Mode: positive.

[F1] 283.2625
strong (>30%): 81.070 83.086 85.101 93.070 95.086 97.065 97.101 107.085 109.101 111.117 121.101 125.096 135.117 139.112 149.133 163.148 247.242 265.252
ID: The ion is C18H35O2+. (p = 1.00). Eluted at 5.6 min.
Annotated peaks: 81.070: C6H9+; 83.086: C6H11+; 85.101: C6H13+ loss of C12H22O2; 93.070: C7H9+ loss of C11H26O2; 95.086: C7H11+ loss of C11H24O2; 97.065: C6H9O+ loss of C12H26O; 97.101: C7H13+ loss of C11H22O2; 107.085: C8H11+ loss of C10H24O2; 109.101: C8H13+ loss of C10H22O2; 111.117: C8H15+ loss of C10H20O2; 121.101: C9H13+ loss of C9H22O2; 125.096: C8H13O+ loss of C10H22O; 135.117: C10H15+ loss of C8H20O2; 139.112: C9H15O+ loss of C9H20O; 149.133: C11H17+ loss of C7H18O2; 247.242: C18H31+ loss of 2 H2O; 265.252: C18H33O+ loss of H2O

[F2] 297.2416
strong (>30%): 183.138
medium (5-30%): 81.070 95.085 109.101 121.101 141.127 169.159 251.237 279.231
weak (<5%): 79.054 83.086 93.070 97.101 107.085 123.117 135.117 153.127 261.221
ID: The ion is C18H33O3+. (p = 0.99). Eluted at 5.5 min.
Annotated peaks: 81.070: C6H9+; 93.070: C7H9+; 95.085: C7H11+; 109.101: C8H13+ loss of C10H20O3; 121.101: C9H13+ loss of C9H20O3; 135.117: C10H15+ loss of C8H18O3; 141.127: C9H17O+ loss of C9H16O2; 153.127: C10H17O+ loss of C8H16O2; 169.159: C11H21O+ loss of C7H12O2; 183.138: C11H19O2+ loss of C7H14O; 251.237: C17H31O+ loss of CH2O2; 279.231: C18H31O2+ loss of H2O

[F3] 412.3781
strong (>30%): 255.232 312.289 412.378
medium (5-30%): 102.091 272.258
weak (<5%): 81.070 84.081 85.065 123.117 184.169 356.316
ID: Likely formula C25H49NO3 ([M+H]+, ion C25H50NO3+). (p = 0.90). Eluted at 5.2 min.
Annotated peaks: 85.065: C5H9O+; 102.091: C5H12NO+; 123.117: C9H15+; 255.232: C16H31O2+ loss of C9H19NO; 272.258: C16H34NO2+ loss of C9H16O; 312.289: C19H38NO2+ loss of C6H12O; 412.378: C25H50NO3+ precursor
Candidates for C25H49NO3 [M+H]+, with the chance of each: 0.18 CCCCCCCCCCCCCC(=O)OCCN1C(C)(C)CC(O)CC1(C)C (in silico); 0.82 something else

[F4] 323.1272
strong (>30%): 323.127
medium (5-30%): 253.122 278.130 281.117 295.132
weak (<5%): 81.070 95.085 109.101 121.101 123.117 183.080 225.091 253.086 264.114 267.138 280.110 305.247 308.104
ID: The ion is C20H19O4+. (p = 0.93). Eluted at 5.6 min.
Annotated peaks: 81.070: C6H9+; 95.085: C7H11+; 109.101: C8H13+; 121.101: C9H13+; 183.080: C13H11O+ loss of C7H8O3; 225.091: C15H13O2+ loss of C5H6O2; 253.086: C16H13O3+ loss of C4H6O; 253.122: C17H17O2+ loss of C3H2O2; 264.114: C18H16O2+•; 267.138: C18H19O2+ loss of C2O2; 278.130: C19H18O2+•; 280.110: C18H16O3+•; 281.117: C18H17O3+ loss of C2H2O; 295.132: C19H19O3+ loss of CO; 323.127: C20H19O4+ precursor

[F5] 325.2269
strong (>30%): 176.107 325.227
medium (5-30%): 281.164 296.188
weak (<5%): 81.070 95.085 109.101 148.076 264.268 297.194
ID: The ion is C21H29N2O+. (p = 1.00). Eluted at 5.2 min.
Annotated peaks: 176.107: C11H14NO+ loss of C10H15N; 281.164: C18H21N2O+ loss of C3H8; 296.188: C19H24N2O+•; 325.227: C21H29N2O+ precursor

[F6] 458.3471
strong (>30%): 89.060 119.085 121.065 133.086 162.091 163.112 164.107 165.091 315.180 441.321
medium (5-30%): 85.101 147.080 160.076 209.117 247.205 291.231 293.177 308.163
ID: The ion is C25H48NO6+. (p = 1.00). Eluted at 5.6 min.
Annotated peaks: 85.101: C6H13+; 119.085: C9H11+; 121.065: C8H9O+; 147.080: C10H11O+; 160.076: C10H10NO+; 162.091: C10H12NO+; 163.112: C11H15O+; 164.107: C10H14NO+; 165.091: C10H13O2+; 209.117: C12H17O3+; 247.205: C17H27O+; 315.180: C16H27O6+ loss of C9H21N; 441.321: C25H45O6+ loss of NH3

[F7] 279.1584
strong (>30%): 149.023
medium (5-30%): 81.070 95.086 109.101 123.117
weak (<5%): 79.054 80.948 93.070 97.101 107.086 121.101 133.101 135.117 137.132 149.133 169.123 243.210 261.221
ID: [M+H]+ of C16H22O4. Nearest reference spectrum Dibutyl phthalate, c1cccc(C(=O)OCCCC)c1C(=O)OCCCC; the fit is partial, so an isomer is as likely. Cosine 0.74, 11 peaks. Eluted at 5.5 min.
Annotated peaks: 81.070: C6H9+ loss of C10H14O4; 93.070: C7H9+ loss of C9H14O4; 95.086: C7H11+ loss of C9H12O4; 109.101: C8H13+ loss of C8H10O4; 121.101: C9H13+ loss of C7H10O4; 123.117: C9H15+ loss of C7H8O4; 133.101: C10H13+ loss of C6H10O4; 135.117: C10H15+ loss of C6H8O4; 137.132: C10H17+ loss of C6H6O4; 149.023: C8H5O3+ loss of C8H18O

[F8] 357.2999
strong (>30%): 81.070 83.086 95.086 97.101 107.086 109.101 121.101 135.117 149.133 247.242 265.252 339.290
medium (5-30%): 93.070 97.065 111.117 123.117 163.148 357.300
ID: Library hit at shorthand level: MG 18:1 | C21H40O4 | [M+H]+. The chain is known only by its carbons and double bonds. Eluted at 5.3 min.
Annotated peaks: 81.070: C6H9+; 83.086: C6H11+; 93.070: C7H9+; 95.086: C7H11+; 97.065: C6H9O+; 97.101: C7H13+; 107.086: C8H11+; 109.101: C8H13+; 111.117: C8H15+; 121.101: C9H13+; 123.117: C9H15+; 135.117: C10H15+; 149.133: C11H17+; 163.148: C12H19+ loss of C9H22O4; 247.242: C18H31+ loss of C3H10O4; 265.252: C18H33O+ loss of C3H8O3; 339.290: C21H39O3+ loss of H2O; 357.300: C21H41O4+ precursor

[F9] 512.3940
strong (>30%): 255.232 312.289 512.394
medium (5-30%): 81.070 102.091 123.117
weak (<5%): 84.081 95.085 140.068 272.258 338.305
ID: Tentative composition C29H54NO6+. (p = 0.77). Eluted at 5.3 min.
Annotated peaks: 81.070: C6H9+; 84.081: C5H10N+; 102.091: C5H12NO+; 123.117: C9H15+; 255.232: C16H31O2+; 312.289: C19H38NO2+; 338.305: C21H40NO2+ loss of C8H14O4; 512.394: C29H54NO6+ precursor

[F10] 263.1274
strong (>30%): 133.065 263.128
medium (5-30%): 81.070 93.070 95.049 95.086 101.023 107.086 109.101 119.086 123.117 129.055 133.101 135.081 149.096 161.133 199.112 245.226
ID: The ion is C15H19O4+. (p = 1.00). Eluted at 5.4 min.
Annotated peaks: 81.070: C6H9+ loss of C9H10O4; 93.070: C7H9+ loss of C8H10O4; 95.049: C6H7O+ loss of C9H12O3; 95.086: C7H11+ loss of C8H8O4; 101.023: C4H5O3+ loss of C11H14O; 107.086: C8H11+ loss of C7H8O4; 109.101: C8H13+ loss of C7H6O4; 119.086: C9H11+ loss of C6H8O4; 123.117: C9H15+ loss of C6H4O4; 129.055: C6H9O3+ loss of C9H10O; 133.065: C9H9O+ loss of C6H10O3; 133.101: C10H13+ loss of C5H6O4; 135.081: C9H11O+ loss of C6H8O3; 149.096: C10H13O+ loss of C5H6O3; 161.133: C12H17+ loss of C3H2O4; 199.112: C14H15O+ loss of CH2O2 + H2O; 263.128: C15H19O4+ precursor

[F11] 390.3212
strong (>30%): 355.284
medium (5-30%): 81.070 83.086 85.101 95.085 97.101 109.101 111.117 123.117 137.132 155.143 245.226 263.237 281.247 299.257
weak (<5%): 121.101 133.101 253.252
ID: The ion is C21H44NO5+. (p = 1.00). Eluted at 5.5 min.
Annotated peaks: 81.070: C6H9+; 83.086: C6H11+; 85.101: C6H13+; 95.085: C7H11+; 97.101: C7H13+; 109.101: C8H13+; 111.117: C8H15+; 123.117: C9H15+; 133.101: C10H13+; 137.132: C10H17+; 155.143: C10H19O+; 245.226: C18H29+ loss of C3H15NO5; 253.252: C17H33O+ loss of C4H11NO4; 263.237: C18H31O+ loss of C3H13NO4; 281.247: C18H33O2+ loss of C3H11NO3; 299.257: C18H35O3+ loss of C3H9NO2; 355.284: C21H39O4+ loss of H2O + NH3

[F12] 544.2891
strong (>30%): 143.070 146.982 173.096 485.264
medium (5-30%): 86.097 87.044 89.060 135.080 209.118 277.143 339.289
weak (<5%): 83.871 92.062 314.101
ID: Likely formula C30H38O8 ([M+NH4]+, ion C30H42NO8+). (p = 0.95). Eluted at 5.1 min.
Annotated peaks: 87.044: C4H7O2+; 135.080: C9H11O+; 143.070: C7H11O3+; 173.096: C12H13O+; 209.118: C12H17O3+; 277.143: C16H21O4+; 314.101: C17H16NO5+

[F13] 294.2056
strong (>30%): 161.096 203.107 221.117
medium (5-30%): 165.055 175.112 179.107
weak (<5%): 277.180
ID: The ion is C17H28NO3+. Class: Benzene and substituted derivatives. (p = 1.00). Eluted at 5.2 min.
Annotated peaks: 161.096: C11H13O+ loss of C6H15NO2; 165.055: C9H9O3+ loss of C8H19N; 175.112: C12H15O+ loss of C5H13NO2; 179.107: C11H15O2+ loss of C6H13NO; 221.117: C13H17O3+ loss of C4H11N

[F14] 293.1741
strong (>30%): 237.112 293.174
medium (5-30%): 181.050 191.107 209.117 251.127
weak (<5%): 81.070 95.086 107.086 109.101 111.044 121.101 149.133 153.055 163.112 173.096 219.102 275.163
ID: Likely formula C17H24O4 ([M+H]+, ion C17H25O4+). (p = 0.79). Eluted at 5.3 min.
Annotated peaks: 81.070: C6H9+; 95.086: C7H11+ loss of C10H14O4; 107.086: C8H11+ loss of C9H14O4; 109.101: C8H13+ loss of C9H12O4; 111.044: C6H7O2+ loss of C11H18O2; 121.101: C9H13+ loss of C8H12O4; 149.133: C11H17+ loss of C6H8O4; 153.055: C8H9O3+ loss of C9H16O; 163.112: C11H15O+ loss of C6H10O3; 173.096: C12H13O+ loss of C5H12O3; 181.050: C9H9O4+ loss of C8H16; 191.107: C12H15O2+ loss of C5H10O2; 209.117: C12H17O3+ loss of C5H8O; 219.102: C13H15O3+ loss of C4H10O; 237.112: C13H17O4+ loss of C4H8; 251.127: C14H19O4+ loss of C3H6; 275.163: C17H23O3+ loss of H2O; 293.174: C17H25O4+ precursor

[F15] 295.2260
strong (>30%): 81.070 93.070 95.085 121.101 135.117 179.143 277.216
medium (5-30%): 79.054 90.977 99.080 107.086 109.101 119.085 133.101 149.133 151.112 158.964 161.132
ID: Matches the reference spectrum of FA 18:3;O: C18H30O3, ion [M+H]+. Eluted at 5.2 min.
Annotated peaks: 79.054: C6H7+; 81.070: C6H9+; 93.070: C7H9+; 95.085: C7H11+; 99.080: C6H11O+ loss of C12H20O2; 107.086: C8H11+ loss of C10H20O3; 109.101: C8H13+ loss of C10H18O3; 119.085: C9H11+ loss of C9H20O3; 121.101: C9H13+ loss of C9H18O3; 133.101: C10H13+ loss of C8H18O3; 135.117: C10H15+ loss of C8H16O3; 149.133: C11H17+ loss of C7H14O3; 151.112: C10H15O+ loss of C8H16O2; 161.132: C12H17+ loss of C6H14O3; 179.143: C12H19O+ loss of C6H12O2; 277.216: C18H29O2+ loss of H2O

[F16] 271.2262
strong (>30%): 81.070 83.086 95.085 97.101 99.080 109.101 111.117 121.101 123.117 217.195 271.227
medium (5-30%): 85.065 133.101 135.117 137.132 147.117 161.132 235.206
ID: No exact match. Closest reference: 12-Hydroxy lauric acid, O=C(O)CCCCCCCCCCCO ([M+H]+ 217.1798), shifted by +54.0470 (+C4H6). (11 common, 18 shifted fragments) Likely C16H30O3, observed as [M+H]+. The scaffold is a hypothesis. Eluted at 5.2 min.
Annotated peaks: 81.070: C6H9+ loss of C10H22O3; 83.086: C6H11+ loss of C10H20O3; 85.065: C5H9O+ loss of C11H22O2; 95.085: C7H11+ loss of C9H20O3; 97.101: C7H13+ loss of C9H18O3; 99.080: C6H11O+ loss of C10H20O2; 109.101: C8H13+ loss of C8H18O3; 111.117: C8H15+ loss of C8H16O3; 121.101: C9H13+ loss of C7H18O3; 123.117: C9H15+ loss of C7H16O3; 133.101: C10H13+ loss of C6H18O3; 135.117: C10H15+ loss of C6H16O3; 137.132: C10H17+ loss of C6H14O3; 147.117: C11H15+ loss of C5H16O3; 217.195: C16H25+ loss of 3 H2O; 235.206: C16H27O+ loss of 2 H2O; 271.227: C16H31O3+ precursor

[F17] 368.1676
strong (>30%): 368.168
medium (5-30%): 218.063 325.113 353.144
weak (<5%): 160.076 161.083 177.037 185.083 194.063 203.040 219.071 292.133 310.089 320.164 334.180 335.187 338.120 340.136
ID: Likely formula C22H25NO2S ([M+H]+, ion C22H26NO2S+). (p = 0.81). Eluted at 5.6 min.
Annotated peaks: 194.063: C10H12NOS+ loss of C12H14O; 218.063: C12H12NOS+ loss of C10H14O; 219.071: C12H13NOS+•; 292.133: C19H18NO2+ loss of C3H8S; 310.089: C18H16NO2S+ loss of C4H10; 320.164: C21H22NO2+ loss of CH4S; 325.113: C19H19NO2S+•; 335.187: C22H25NO2+•; 353.144: C21H23NO2S+•; 368.168: C22H26NO2S+ precursor

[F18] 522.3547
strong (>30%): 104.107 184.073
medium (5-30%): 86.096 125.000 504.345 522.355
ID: Lipid: LPC 18:1 (C26H52NO7P, [M+H]+). Eluted at 5.2 min.
Annotated peaks: 86.096: C5H12N+; 104.107: C5H14NO+; 125.000: C2H6O4P+; 184.073: C5H15NO4P+; 504.345: C26H51NO6P+ loss of H2O; 522.355: C26H53NO7P+ precursor

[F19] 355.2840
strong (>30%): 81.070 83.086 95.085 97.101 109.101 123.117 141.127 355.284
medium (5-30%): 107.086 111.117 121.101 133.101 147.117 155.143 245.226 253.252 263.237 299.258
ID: The ion is C21H39O4+. (p = 1.00). Eluted at 5.4 min.
Annotated peaks: 81.070: C6H9+; 83.086: C6H11+; 95.085: C7H11+; 97.101: C7H13+; 107.086: C8H11+; 109.101: C8H13+; 111.117: C8H15+; 121.101: C9H13+; 123.117: C9H15+; 133.101: C10H13+; 141.127: C9H17O+; 147.117: C11H15+; 155.143: C10H19O+; 245.226: C18H29+ loss of C3H10O4; 253.252: C17H33O+ loss of C4H6O3; 263.237: C18H31O+ loss of C3H8O3; 299.258: C18H35O3+ loss of C3H4O; 355.284: C21H39O4+ precursor

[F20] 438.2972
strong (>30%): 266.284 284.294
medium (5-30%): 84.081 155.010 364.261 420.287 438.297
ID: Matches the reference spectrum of LPE O-16:1: C21H44NO6P, ion [M+H]+. The chain is known only by its carbons and double bonds. Eluted at 5.2 min.
Annotated peaks: 84.081: C5H10N+; 155.010: C3H8O5P+; 266.284: C18H36N+ loss of C3H9O6P; 284.294: C18H38NO+ loss of C3H7O5P; 364.261: C18H39NO4P+ loss of C3H6O2; 420.287: C21H43NO5P+ loss of H2O; 438.297: C21H45NO6P+ precursor

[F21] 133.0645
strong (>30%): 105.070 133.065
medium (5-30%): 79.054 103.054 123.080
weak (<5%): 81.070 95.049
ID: The ion is C9H9O+. Class: Benzene and substituted derivatives. (p = 1.00). Eluted at 5.1 min.
Annotated peaks: 79.054: C6H7+ loss of C3H2O; 103.054: C8H7+ loss of CH2O; 105.070: C8H9+ loss of CO; 133.065: C9H9O+ precursor

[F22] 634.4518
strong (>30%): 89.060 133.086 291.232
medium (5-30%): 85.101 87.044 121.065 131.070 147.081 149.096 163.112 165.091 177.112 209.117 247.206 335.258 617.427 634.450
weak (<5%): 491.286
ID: C33H60O10, seen as [M+NH4]+. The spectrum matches Nonoxynol-9, CCCCCCCCCc1ccc(OCCOCCOCCOCCOCCOCCOCCOCCOCCO)cc1 (MSI level 2). Eluted at 5.6 min.
Annotated peaks: 85.101: C6H13+ from *CCCCCC; 87.044: C4H7O2+; 89.060: C4H9O2+ from *CCOCCO; 121.065: C8H9O+; 131.070: C6H11O3+; 133.086: C6H13O3+ from *CCOCCOCCO; 147.081: C10H11O+; 149.096: C10H13O+; 163.112: C11H15O+; 165.091: C10H13O2+; 177.112: C8H17O4+ from *CCOCCOCCOCCO; 209.117: C12H17O3+; 247.206: C17H27O+ from *CCOc1ccc(CCCCCCCCC)cc1; 291.232: C19H31O2+ from *CCOCCOc1ccc(CCCCCCCCC)cc1; 335.258: C21H35O3+ from *CCOCCOCCOc1ccc(CCCCCCCCC)cc1; 491.286: C24H43O10+ from *c1ccc(OCCOCCOCCOCCOCCOCCOCCOCCOCCO)cc1; 617.427: C33H61O10+ loss of NH3; 634.450: C33H64NO10+ precursor

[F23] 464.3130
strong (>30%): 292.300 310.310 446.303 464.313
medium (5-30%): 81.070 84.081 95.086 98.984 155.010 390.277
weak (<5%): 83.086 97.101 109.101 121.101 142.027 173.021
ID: Likely formula C23H46NO6P ([M+H]+, ion C23H47NO6P+). (p = 0.97). Eluted at 5.3 min.
Annotated peaks: 81.070: C6H9+; 84.081: C5H10N+; 95.086: C7H11+; 98.984: H4O4P+; 155.010: C3H8O5P+; 292.300: C20H38N+ loss of C3H9O6P; 310.310: C20H40NO+ loss of C3H7O5P; 390.277: C20H41NO4P+ loss of C3H6O2; 446.303: C23H45NO5P+ loss of H2O; 464.313: C23H47NO6P+ precursor
Candidates for C23H46NO6P [M+H]+, with the chance of each: 0.13 CCCCCC=CCC=CCCCCCCCCNCCOP(=O)(O)OCC(O)CO (in silico); 0.87 something else

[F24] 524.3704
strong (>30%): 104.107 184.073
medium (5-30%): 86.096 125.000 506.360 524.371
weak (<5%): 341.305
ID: [M+H]+ of LPC 18:0, C26H54NO7P (rule-based lipid annotation). Eluted at 5.6 min.
Annotated peaks: 86.096: C5H12N+; 104.107: C5H14NO+; 125.000: C2H6O4P+; 184.073: C5H15NO4P+; 506.360: C26H53NO6P+ loss of H2O; 524.371: C26H55NO7P+ precursor

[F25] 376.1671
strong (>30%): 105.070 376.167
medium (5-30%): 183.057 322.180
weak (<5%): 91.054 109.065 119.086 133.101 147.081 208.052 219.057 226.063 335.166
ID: The ion is C21H27ClNO3+. (p = 0.92). Eluted at 5.4 min.
Annotated peaks: 105.070: C8H9+; 183.057: C10H12ClO+ loss of C11H15NO2; 219.057: C13H12ClO+ loss of C8H15NO2; 226.063: C11H13ClNO2+ loss of C10H14O; 322.180: C21H24NO2+ loss of H3ClO; 376.167: C21H27ClNO3+ precursor

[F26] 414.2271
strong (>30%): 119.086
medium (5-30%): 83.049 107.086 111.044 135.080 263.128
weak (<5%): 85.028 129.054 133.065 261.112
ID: The ion is C24H32NO5+. (p = 0.96). Eluted at 5.3 min.
Annotated peaks: 83.049: C5H7O+; 107.086: C8H11+; 111.044: C6H7O2+; 119.086: C9H11+; 135.080: C9H11O+; 263.128: C15H19O4+ loss of C9H13NO

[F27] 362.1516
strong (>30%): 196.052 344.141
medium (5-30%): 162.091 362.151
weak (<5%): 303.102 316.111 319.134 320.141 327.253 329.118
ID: Likely formula C20H24ClNO3 ([M+H]+, ion C20H25ClNO3+). (p = 0.95). Eluted at 5.4 min.
Annotated peaks: 162.091: C10H12NO+; 196.052: C10H11ClNO+ loss of C10H14O2; 316.111: C18H19ClNO2+ loss of C2H6O; 344.141: C20H23ClNO2+ loss of H2O; 362.151: C20H25ClNO3+ precursor

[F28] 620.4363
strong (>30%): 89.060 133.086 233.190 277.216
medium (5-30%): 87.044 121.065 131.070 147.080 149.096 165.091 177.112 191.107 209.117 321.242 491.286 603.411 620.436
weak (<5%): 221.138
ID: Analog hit: Nonoxynol-9 | CCCCCCCCCc1ccc(OCCOCCOCCOCCOCCOCCOCCOCCOCCO)cc1 | [M+NH4]+ | delta -14.0157 | -CH2. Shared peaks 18, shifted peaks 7. Likely C32H58O10, observed as [M+NH4]+. Reads as one CH2 fewer (demethylated form or lower homolog). The formula is firmer than the structure. Eluted at 5.2 min.
Annotated peaks: 87.044: C4H7O2+; 89.060: C4H9O2+; 121.065: C8H9O+; 131.070: C6H11O3+; 133.086: C6H13O3+; 147.080: C10H11O+; 149.096: C10H13O+; 165.091: C10H13O2+; 177.112: C8H17O4+; 191.107: C12H15O2+; 209.117: C12H17O3+; 221.138: C10H21O5+; 233.190: C16H25O+; 277.216: C18H29O2+; 321.242: C20H33O3+; 491.286: C24H43O10+ loss of C8H19N; 603.411: C32H59O10+ loss of NH3; 620.436: C32H62NO10+ precursor

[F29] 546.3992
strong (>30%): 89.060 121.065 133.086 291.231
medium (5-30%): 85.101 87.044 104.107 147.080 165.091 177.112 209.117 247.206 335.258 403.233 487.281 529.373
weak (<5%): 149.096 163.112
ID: The ion is C29H56NO8+. (p = 1.00). Eluted at 5.6 min.
Annotated peaks: 85.101: C6H13+; 87.044: C4H7O2+; 121.065: C8H9O+; 147.080: C10H11O+; 149.096: C10H13O+; 163.112: C11H15O+; 165.091: C10H13O2+; 209.117: C12H17O3+; 247.206: C17H27O+; 291.231: C19H31O2+; 403.233: C20H35O8+ loss of C9H21N; 529.373: C29H53O8+ loss of NH3

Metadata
Sample origin: Homo sapiens
Mass spectrometer: Q Exactive
Preparation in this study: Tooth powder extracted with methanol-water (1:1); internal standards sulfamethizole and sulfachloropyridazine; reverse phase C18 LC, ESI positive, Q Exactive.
Extract: methanol-water (1:1)
Clinical group: no disease reported
Material: tooth powder
Method: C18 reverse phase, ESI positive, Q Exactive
Title: phase2 1000 teeth
